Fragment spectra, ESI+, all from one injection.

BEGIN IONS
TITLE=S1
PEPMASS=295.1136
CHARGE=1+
116.0699 100 C5H10NO2+ loss of C5H9NO6
122.0601 21 C7H8NO+ loss of C3H11NO7
150.0545 27 C8H8NO2+ loss of C2H11NO6
152.0346 22 C7H6NO3+ loss of C3H13NO5
154.0502 33 C7H8NO3+ loss of C3H11NO5
166.0493 23 C8H8NO3+ loss of C2H11NO5
194.0442 48 C9H8NO4+ loss of CH11NO4
200.0551 22 C8H10NO5+ loss of C2H9NO3
211.0710 59 C9H11N2O4+ loss of CH8O4
259.0915 28 C10H15N2O6+ loss of 2 H2O
END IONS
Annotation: Likely formula C10H18N2O8 ([M+H]+, ion C10H19N2O8+). (p = 0.96). RT 0.3 min.
Possible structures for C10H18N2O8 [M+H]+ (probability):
  NC(=O)CC(NC(C=O)C(O)C(O)C(O)CO)C(=O)O (in silico) 0.15
  Fructose-asparagine, NC(=O)CC(NCC(=O)C(O)C(O)C(O)CO)C(=O)O 0.12
  NC(=O)CC(NCC1(O)OCC(O)C(O)C1O)C(=O)O 0.05
  other 0.68

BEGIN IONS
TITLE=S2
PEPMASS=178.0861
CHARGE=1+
91.0545 26 C7H7+ loss of C3H5NO2
103.0549 32 C8H7+ loss of C2H5NO2
104.0619 16 C8H8+•
105.0700 95 C8H9+ loss of C2H3NO2
115.0542 65 C9H7+ loss of CH5NO2
117.0573 89 C8H7N+•
118.0626 13
130.0653 12 C9H8N+ loss of CH4O2
132.0806 100 C9H10N+ loss of CH2O2
133.0867 14
END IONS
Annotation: Composition C10H12NO2+; not identified further. (p = 1.00). RT 0.4 min.

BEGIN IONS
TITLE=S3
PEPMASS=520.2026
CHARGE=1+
178.0861 28 C10H12NO2+
196.0962 10 C10H14NO3+
202.0861 11 C12H12NO2+
276.1227 13 C15H18NO4+
294.1334 13 C15H20NO5+
304.1179 28
322.1283 62 C16H20NO6+ loss of C6H14O7
323.1319 16
340.1388 100 C16H22NO7+ loss of C6H12O6
341.1422 22
END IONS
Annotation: Likely formula C22H33NO13 ([M+H]+, ion C22H34NO13+). (p = 0.99). RT 0.4 min.

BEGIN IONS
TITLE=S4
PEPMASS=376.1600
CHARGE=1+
132.0804 40 C9H10N+
133.0838 4
134.0961 6 C9H12N+
150.0913 7 C9H12NO+
178.0861 100 C10H12NO2+ loss of C6H14O7
179.0894 10
192.0647 2
196.0969 17 C10H14NO3+ loss of C6H12O6
END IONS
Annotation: Composition C16H26NO9+; not identified further. (p = 0.92). RT 0.4 min.

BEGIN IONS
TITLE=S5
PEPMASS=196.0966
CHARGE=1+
91.0542 5 C7H7+ loss of C3H7NO3
103.0545 13 C8H7+ loss of C2H7NO3
105.0698 50 C8H9+ loss of C2H5NO3
115.0539 19 C9H7+ loss of CH7NO3
117.0577 42 C8H7N+•
120.0806 10 C8H10N+ loss of C2H4O3
130.0648 6 C9H8N+ loss of CH6O3
132.0806 100 C9H10N+ loss of CH2O2 + H2O
133.0843 8
134.0959 6 C9H12N+ loss of CH2O3
END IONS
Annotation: Composition C10H14NO3+; not identified further. Class: Carboxylic acids and derivatives. (p = 1.00) Possibly an in-source product of S4. RT 0.4 min.

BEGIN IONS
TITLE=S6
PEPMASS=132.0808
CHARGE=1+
90.0479 9
91.0538 6 C7H7+ loss of C2H3N
103.0543 28 C8H7+ loss of CH3N
105.0436 15
105.0698 35 C8H9+ loss of HCN
115.0535 18 C9H7+ loss of NH3
117.0572 100 C8H7N+•
118.0633 7
130.0648 24
132.0798 20 precursor
END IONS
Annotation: Composition C9H10N+; not identified further. (p = 1.00) Co-elutes with S2, which gives this ion as a fragment: possibly formed in the source. RT 0.5 min.

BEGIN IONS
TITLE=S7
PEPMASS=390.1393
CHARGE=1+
146.0603 21 C9H8NO+
147.0575 2
164.0706 100 C9H10NO2+
165.0736 8
192.0654 18 C10H10NO3+ loss of C6H14O7
205.0673 8
206.0735 2
210.0759 41 C10H12NO4+ loss of C6H12O6
211.0790 4
END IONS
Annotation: Composition C16H24NO10+; not identified further. (p = 0.99). RT 0.5 min.

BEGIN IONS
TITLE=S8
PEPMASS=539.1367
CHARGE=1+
163.0384 49 C9H7O3+
164.0410 7
215.0542 9 C9H11O6+
347.0759 25 C17H15O8+ loss of C5H13NaO6
359.0713 11
365.0858 18
377.0856 15
521.1277 28 C22H26NaO13+ loss of H2O
522.1268 11
539.1366 100 precursor
END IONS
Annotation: Likely formula C22H28O14 ([M+Na]+, ion C22H28NaO14+). (p = 0.98). RT 0.8 min.
Possible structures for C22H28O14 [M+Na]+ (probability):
  O=C(C=Cc1ccc(OC2OC(CO)C(O)C(O)C2O)c(O)c1)OC1CC(O)(C(=O)O)CC(O)C1O 0.06
  4-O-(4-O-glucopyranosylcaffeoyl)quinic acid, O=C(C=Cc1ccc(OC2OC(CO)C(O)C(O)C2O)c(O)c1)OC1C(O)CC(O)(C(=O)O)CC1O 0.06
  O=C(C=Cc1ccc(O)c(OC2OC(CO)C(O)C(O)C2O)c1)OC1C(O)CC(O)(C(=O)O)CC1O 0.04
  other 0.84

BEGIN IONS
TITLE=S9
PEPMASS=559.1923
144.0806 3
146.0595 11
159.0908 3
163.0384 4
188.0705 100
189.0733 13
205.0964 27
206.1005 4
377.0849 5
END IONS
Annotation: Unassigned. RT 0.9 min.

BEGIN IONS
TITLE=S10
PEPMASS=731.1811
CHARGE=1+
163.0386 26 C9H7O3+
164.0408 4
185.0205 6 C9H6NaO3+
197.0426 4
215.0528 16 C7H12NaO6+
359.0755 5 C18H15O8+
377.0844 100
378.0872 18
429.0668 2
END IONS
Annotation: Composition C32H36NaO18+; not identified further. Class: Organooxygen compounds. (p = 1.00). RT 1.0 min.

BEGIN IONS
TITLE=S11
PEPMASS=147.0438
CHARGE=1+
65.0398 18
91.0545 100 C7H7+ loss of C2O2
92.0608 5
119.0487 42 C8H7O+ loss of CO
120.0527 7
121.0389 5
129.0455 8
END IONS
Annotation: Composition C9H7O2+; not identified further. May be an in-source fragment. (p = 1.00). RT 1.5 min.

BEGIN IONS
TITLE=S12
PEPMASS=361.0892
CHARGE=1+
119.0493 15 C8H7O+
147.0444 100 C9H7O2+
148.0506 10
149.0447 4
163.0780 5
169.0249 13 C9H6NaO2+ loss of C7H12O6
197.0414 5 C7H10NaO5+ loss of C9H8O3
215.0523 18 C7H12NaO6+ loss of C9H6O2
343.0797 9 C16H16NaO7+ loss of H2O
361.0887 27 precursor
END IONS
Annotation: Formula C16H18O8, ion [M+Na]+. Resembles 1,3,4-trihydroxy-5-[(E)-3-(4-hydroxyphenyl)prop-2-enoyl]oxycyclohexane-1-carboxylic acid (O=C(C=Cc1ccc(O)cc1)OC1CC(O)(C(=O)O)CC(O)C1O) but not peak for peak; possibly an isomer. Class: Organooxygen compounds. RT 1.5 min.

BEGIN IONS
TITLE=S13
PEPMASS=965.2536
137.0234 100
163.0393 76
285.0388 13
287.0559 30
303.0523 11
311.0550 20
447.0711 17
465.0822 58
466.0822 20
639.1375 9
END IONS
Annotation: Unknown. RT 2.8 min.

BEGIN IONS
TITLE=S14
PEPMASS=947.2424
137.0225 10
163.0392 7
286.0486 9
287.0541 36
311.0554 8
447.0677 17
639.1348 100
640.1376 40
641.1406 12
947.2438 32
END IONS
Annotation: No confident match or formula. RT 3.0 min.

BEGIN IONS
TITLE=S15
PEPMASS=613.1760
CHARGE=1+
85.0290 3
129.0553 3
137.0231 100 C7H5O3+
138.0264 9
179.0335 9 C9H7O4+
287.0548 28 C15H11O6+
288.0587 5
305.0656 86 C15H13O7+
306.0682 16
329.0657 4
END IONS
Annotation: Composition C27H33O16+; not identified further. (p = 1.00). RT 3.1 min.

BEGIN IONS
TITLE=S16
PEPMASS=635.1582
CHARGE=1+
137.0233 6 C7H5O3+
287.0544 20 C15H11O6+
309.0378 15
327.0482 26
328.0498 5
331.0997 29 C12H20NaO9+
379.0351 5 C9H15O16+
489.1001 6 C21H22NaO12+ loss of C6H10O4
617.1513 11
635.1594 100 precursor
END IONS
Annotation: Likely formula C27H32O16 ([M+Na]+, ion C27H32NaO16+). (p = 0.92). RT 3.1 min.

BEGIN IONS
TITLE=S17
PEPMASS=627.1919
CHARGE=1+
85.0292 3
139.0371 3
151.0389 100 C8H7O3+
152.0422 8
193.0489 8 C10H9O4+
195.0283 4 C9H7O5+
301.0695 14 C16H13O6+
319.0808 75 C16H15O7+
320.0844 13
624.0340 7
END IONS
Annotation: Likely formula C28H34O16 ([M+H]+, ion C28H35O16+). Class: Flavonoids. (p = 0.99). RT 3.5 min.

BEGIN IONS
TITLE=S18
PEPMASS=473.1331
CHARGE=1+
108.0436 26 C6H6NO+
156.0120 18 C6H6NO2S+
156.0760 100 C6H10N3O2+
218.0221 20
254.1020 37 C12H16NO5+
311.0818 35
318.0640 14 C12H16NO7S+ loss of C6H9N3O2
353.0903 66
354.0940 14
473.1340 88 precursor
END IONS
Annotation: Likely formula C18H24N4O9S ([M+H]+, ion C18H25N4O9S+). Class: Benzene and substituted derivatives. (p = 0.98). RT 3.7 min.
Possible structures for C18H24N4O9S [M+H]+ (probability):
  COc1cc(NS(=O)(=O)c2ccc(NC3OC(CO)C(O)C(O)C3O)cc2)nc(OC)n1 (in silico) 0.18
  other 0.82

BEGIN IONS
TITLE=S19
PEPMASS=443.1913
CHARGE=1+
135.0802 100 C9H11O+
187.1117 97 C13H15O+
199.1118 48 C14H15O+
203.1064 31 C13H15O2+
215.1066 62 C14H15O2+
217.1219 35 C14H17O2+
233.1165 47 C14H17O3+
245.1174 48 C15H17O3+ loss of C6H14O7
247.1320 49 C15H19O3+ loss of C6H12O7
265.1429 57 C15H21O4+ loss of C6H10O6
END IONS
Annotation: Likely formula C21H30O10 ([M+H]+, ion C21H31O10+). Class: Prenol lipids. (p = 0.96). RT 3.7 min.
Possible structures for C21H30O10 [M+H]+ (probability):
  CC(C=CC1(O)C(C)=CC(=O)CC1(C)COC1OC(CO)C(O)C(O)C1O)=CC(=O)O 0.08
  CC(C=CC1(O)C(COC2OC(CO)C(O)C(O)C2O)=CC(=O)CC1(C)C)=CC(=O)O 0.05
  other 0.87

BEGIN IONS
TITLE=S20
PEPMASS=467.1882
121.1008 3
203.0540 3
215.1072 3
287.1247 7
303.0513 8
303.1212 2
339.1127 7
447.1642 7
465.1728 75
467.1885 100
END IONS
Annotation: Not annotated. RT 3.7 min.

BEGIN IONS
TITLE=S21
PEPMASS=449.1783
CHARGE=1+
287.0579 3
287.1251 100 C15H20NaO4+ loss of C6H10O5
288.1283 17
289.1312 3
449.1785 34 precursor
END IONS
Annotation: Likely formula C21H30O9 ([M+Na]+, ion C21H30NaO9+). (p = 0.93). RT 3.8 min.

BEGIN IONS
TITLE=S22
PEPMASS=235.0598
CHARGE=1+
136.9843 2
137.0234 72 C7H5O3+ loss of C5H6O2
138.0245 3
161.0228 7 C9H5O3+ loss of C3H6O2
179.0339 100 C9H7O4+ loss of C3H4O
180.0368 7
207.0287 45 C10H7O5+ loss of C2H4
END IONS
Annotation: Likely formula C12H10O5 ([M+H]+, ion C12H11O5+). Class: Naphthalenes. (p = 0.99). RT 3.9 min.
Possible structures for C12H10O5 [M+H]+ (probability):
  2-ethoxy-5,8-dihydroxynaphthalene-1,4-dione, CCOC1=CC(=O)c2c(O)ccc(O)c2C1=O (in silico) 0.14
  other 0.86

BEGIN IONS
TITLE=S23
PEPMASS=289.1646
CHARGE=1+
105.0691 36 C8H9+ loss of C6H16O6
121.0646 45 C8H9O+ loss of C6H16O5
133.1011 43 C10H13+ loss of C4H12O6
147.1159 100 C11H15+ loss of C3H10O6
165.1279 53 C11H17O+ loss of C3H8O5
175.1121 69 C12H15O+ loss of C2H10O5
189.1275 36 C13H17O+ loss of CH8O5
193.1224 50 C12H17O2+ loss of C2H8O4
199.1109 31 C14H15O+ loss of H10O5
217.1231 51 C14H17O2+ loss of H8O4
END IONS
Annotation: Likely formula C14H24O6 ([M+H]+, ion C14H25O6+). (p = 0.99). RT 4.1 min.
Possible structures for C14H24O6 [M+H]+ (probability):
  3,10-dihydroxy-4,9-dimethyldodec-6-enedioic acid, CC(CC=CCC(C)C(O)CC(=O)O)C(O)CC(=O)O 0.48
  other 0.52

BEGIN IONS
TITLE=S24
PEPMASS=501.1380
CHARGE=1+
119.0478 11
135.0438 5 C8H7O2+
145.0264 4
147.0439 100 C9H7O2+
148.0481 18
149.0465 4
163.0394 76 C9H7O3+
164.0441 9
323.1498 4
499.1832 5
END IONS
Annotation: Likely formula C25H24O11 ([M+H]+, ion C25H25O11+). Class: Organooxygen compounds. (p = 0.99). RT 4.3 min.
Possible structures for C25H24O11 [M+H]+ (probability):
  O=C(C=Cc1ccc(O)c(O)c1)OC1CC(O)(C(=O)O)CC(O)C1OC(=O)C=Cc1ccc(O)cc1 0.06
  O=C(C=Cc1cccc(O)c1)OC1CC(O)(C(=O)O)CC(O)C1OC(=O)C=Cc1ccc(O)c(O)c1 0.06
  other 0.88

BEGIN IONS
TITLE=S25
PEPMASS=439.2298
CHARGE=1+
135.1145 1
169.0458 1
203.0531 3 C6H12NaO6+
259.1653 3 C15H24NaO2+ loss of C6H12O6
260.1705 1
273.0920 1
277.1742 3
369.1893 7
370.1970 2
439.2307 100 precursor
END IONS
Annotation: Likely formula C21H36O8 ([M+Na]+, ion C21H36NaO8+). Class: Prenol lipids. (p = 0.95). RT 4.4 min.

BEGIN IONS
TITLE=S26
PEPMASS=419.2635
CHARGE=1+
81.0703 15 C6H9+
119.0855 16 C9H11+
133.1009 43 C10H13+
135.1167 100 C10H15+
136.1203 18
147.1177 20
149.1308 14
167.1413 16
203.1784 38 C15H23+
221.1898 38 C15H25O+ loss of C6H14O7
END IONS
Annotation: Likely formula C21H38O8 ([M+H]+, ion C21H39O8+). (p = 0.87). RT 4.4 min.

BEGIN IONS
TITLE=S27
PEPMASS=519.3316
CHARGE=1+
119.0861 42 C9H11+
177.1639 52 C13H21+
187.1477 46 C14H19+
189.1633 100 C14H21+
191.1788 55 C14H23+
199.1127 46
203.1788 45 C15H23+
435.2918 52
437.3052 57 C29H41O3+ loss of CH6O4
483.3105 49 C30H43O5+ loss of 2 H2O
END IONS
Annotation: Likely formula C30H46O7 ([M+H]+, ion C30H47O7+). (p = 0.98). RT 5.6 min.
Possible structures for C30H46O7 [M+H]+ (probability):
  jaligonic acid, CC1(C(=O)O)CCC2(C(=O)O)CCC3(C)C(=CCC4C5(C)CC(O)C(O)C(C)(CO)C5CCC43C)C2C1 0.06
  CC1(C(=O)O)CC2C3=CCC4C5(C)CCC(O)C(C)(CO)C5CCC4(C)C3(C)CCC2(C(=O)O)CC1O 0.05
  other 0.89

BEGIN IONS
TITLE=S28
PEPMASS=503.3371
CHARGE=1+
147.1170 40 C11H15+
175.1479 43 C13H19+
187.1482 100 C14H19+
189.1635 86 C14H21+
201.1642 58 C15H21+
203.1424 36 C14H19O+
391.2997 56 C28H39O+ loss of C2H8O5
409.3082 49 C28H41O2+ loss of C2H6O4
421.3096 36 C29H41O2+ loss of CH6O4
439.3216 69 C29H43O3+ loss of CH2O2 + H2O
END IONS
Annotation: Likely formula C30H46O6 ([M+H]+, ion C30H47O6+). (p = 0.92). RT 5.9 min.

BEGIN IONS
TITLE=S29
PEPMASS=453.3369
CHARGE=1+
133.1010 33 C10H13+
145.1007 32 C11H13+
159.1169 38 C12H15+
187.1484 41 C14H19+
189.1642 65 C14H21+
201.1640 100 C15H21+
213.1638 35 C16H21+
215.1791 37 C16H23+
219.1744 55 C15H23O+
407.3316 51 C29H43O+ loss of CH2O2
END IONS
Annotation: Composition C30H45O3+; not identified further. Class: Prenol lipids. (p = 1.00). RT 6.1 min.

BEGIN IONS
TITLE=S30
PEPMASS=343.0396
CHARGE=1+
139.9892 22 C6H3ClNO+
141.9874 5
271.0861 30
272.0939 30
273.0941 5
289.0504 6
307.0637 100 C18H12ClN2O+ loss of HCl
308.0667 14
309.0614 24
343.0412 6 precursor
END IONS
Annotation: C18H12Cl2N2O, seen as [M+H]+; assigned to Boscalid, O=C(Nc1ccccc1-c1ccc(Cl)cc1)c1cccnc1Cl. Class: Benzene and substituted derivatives. (p = 0.91). RT 6.2 min.
Possible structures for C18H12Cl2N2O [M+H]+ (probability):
  Boscalid, O=C(Nc1ccccc1-c1ccc(Cl)cc1)c1cccnc1Cl 0.91
  other 0.09

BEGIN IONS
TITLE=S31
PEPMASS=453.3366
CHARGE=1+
107.0855 34 C8H11+
133.1013 43 C10H13+
147.1158 44 C11H15+
159.1178 61
161.1330 64 C12H17+
175.1474 46 C13H19+
187.1487 38 C14H19+
189.1643 82 C14H21+
201.1633 100 C15H21+
203.1809 37
END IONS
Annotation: Composition C30H45O3+; not identified further. Class: Prenol lipids. (p = 1.00). RT 6.6 min.

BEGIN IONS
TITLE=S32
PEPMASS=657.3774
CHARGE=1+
187.0356 8 C9H8NaO3+
449.3392 2
493.3286 8
494.3340 3
657.3746 100 precursor
END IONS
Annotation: Likely formula C39H54O7 ([M+Na]+, ion C39H54NaO7+). (p = 0.97). RT 7.1 min.

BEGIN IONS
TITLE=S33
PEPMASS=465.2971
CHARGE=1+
127.0132 6
149.1281 4
155.0084 10
183.0423 6 C5H12O5P+
247.2426 5 C18H31+
339.2890 100 C21H39O3+ loss of C2H7O4P
340.2951 21
END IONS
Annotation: Likely formula C23H45O7P ([M+H]+, ion C23H46O7P+). Class: Glycerophospholipids. (p = 0.97). RT 8.0 min.
Possible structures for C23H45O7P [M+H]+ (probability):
  CCCCCCCCC=CCCCCCCCC(=O)OCC(O)COP(=O)(O)OCC 0.48
  CCCCCCCCC=CCCCCCCCC(=O)OCC(O)COP(=O)(OC)OC 0.19
  other 0.33

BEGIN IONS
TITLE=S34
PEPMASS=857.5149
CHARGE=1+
283.0198 100
284.0239 7
415.2255 3
575.5004 17
576.5066 10
577.5197 5 C37H69O4+
597.4932 6
598.4984 4
601.5261 3
857.5186 31 precursor
END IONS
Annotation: Likely formula C43H79O13P ([M+Na]+, ion C43H79NaO13P+). Class: Glycerophospholipids. (p = 0.98). RT 8.8 min.

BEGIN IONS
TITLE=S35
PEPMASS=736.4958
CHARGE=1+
109.1010 6 C8H13+
135.1169 7 C10H15+
261.2207 10 C18H29O+
306.2778 18 C20H36NO+
335.2614 8
337.2699 7
595.4722 100 C39H63O4+ loss of C2H8NO4P
596.4742 50
597.4858 14 C39H65O4+ loss of C2H6NO4P
599.5056 8 C39H67O4+ loss of C2H4NO4P
END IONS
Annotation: PE 36:6, C41H70NO8P, [M+H]+; phosphatidylethanolamine by its class-specific fragments. RT 9.8 min.

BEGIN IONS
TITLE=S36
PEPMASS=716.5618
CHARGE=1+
262.2517 20 C18H32N+
280.2654 21
298.2734 32 C18H36NO2+
316.2838 24 C18H38NO3+
536.5046 100 C34H66NO3+ loss of C6H12O6
537.5060 42
554.5156 62 C34H68NO4+ loss of C6H10O5
555.5175 23
575.5042 67 C37H67O4+ loss of C3H11NO5
576.5083 36 C37H68O4+•
END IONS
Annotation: Likely formula C40H77NO9 ([M+H]+, ion C40H78NO9+). Class: Fatty Acyls. (p = 0.97). RT 9.9 min.

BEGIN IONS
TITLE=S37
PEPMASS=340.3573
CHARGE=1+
88.0761 10 C4H10NO+
105.0308 1
270.3147 1 C18H40N+ loss of C4H6O
338.3399 3
340.3578 100 precursor
END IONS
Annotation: Likely formula C22H45NO ([M+H]+, ion C22H46NO+). (p = 0.98). RT 10.0 min.
Possible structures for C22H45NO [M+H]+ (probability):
  N-octadecylbutanamide, CCCCCCCCCCCCCCCCCCNC(=O)CCC 0.11
  4-octadecylmorpholine, CCCCCCCCCCCCCCCCCCN1CCOCC1 0.06
  2-methyl-N-octadecylpropanamide, CCCCCCCCCCCCCCCCCCNC(=O)C(C)C 0.03
  other 0.80

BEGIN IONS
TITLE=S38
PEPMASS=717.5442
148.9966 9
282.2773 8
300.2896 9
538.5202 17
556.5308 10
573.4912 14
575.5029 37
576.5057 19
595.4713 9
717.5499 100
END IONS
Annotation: Unknown. RT 10.1 min.

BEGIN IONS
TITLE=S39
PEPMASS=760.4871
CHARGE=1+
120.9657 13
164.0085 39 C2H8NNaO4P+
184.0735 100
573.4872 12
597.4874 26
619.4698 37
620.4765 21
717.4470 32 C39H67NaO8P+ loss of C2H5N
718.4496 11
760.4905 43 precursor
END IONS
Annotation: Composition C41H72NNaO8P+; not identified further. Class: Glycerophospholipids. (p = 0.98). RT 10.1 min.

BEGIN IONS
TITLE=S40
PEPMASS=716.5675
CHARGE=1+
252.2681 21 C17H34N+
264.2686 100 C18H34N+
265.2719 21
282.2788 11 C18H36NO+
506.4939 10 C33H64NO2+
518.4940 29 C34H64NO2+ loss of C6H14O7
519.4970 10
536.5044 17 C34H66NO3+ loss of C6H12O6
537.5076 6
698.5576 7 C40H76NO8+ loss of H2O
END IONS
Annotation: Likely formula C40H77NO9 ([M+H]+, ion C40H78NO9+). Class: Sphingolipids. (p = 1.00). RT 10.3 min.

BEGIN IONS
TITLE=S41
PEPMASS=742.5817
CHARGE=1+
148.9970 29
184.0741 20
262.2523 100 C18H32N+
263.2527 20
280.2648 13 C18H34NO+
544.5105 25 C36H66NO2+ loss of C6H14O7
562.5206 21 C36H68NO3+ loss of C6H12O6
599.5019 30 C39H67O4+ loss of C3H13NO5
621.4859 22
724.5680 10 C42H78NO8+ loss of H2O
END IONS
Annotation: Likely formula C42H79NO9 ([M+H]+, ion C42H80NO9+). Class: Sphingolipids. (p = 0.93). RT 10.5 min.

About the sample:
Source given for the study: food metagenome
Instrument: maXis
This injection: method: dilution 1x; material: orchard view cherry
Data set: GFOP - subsets - Qemistree
Accession: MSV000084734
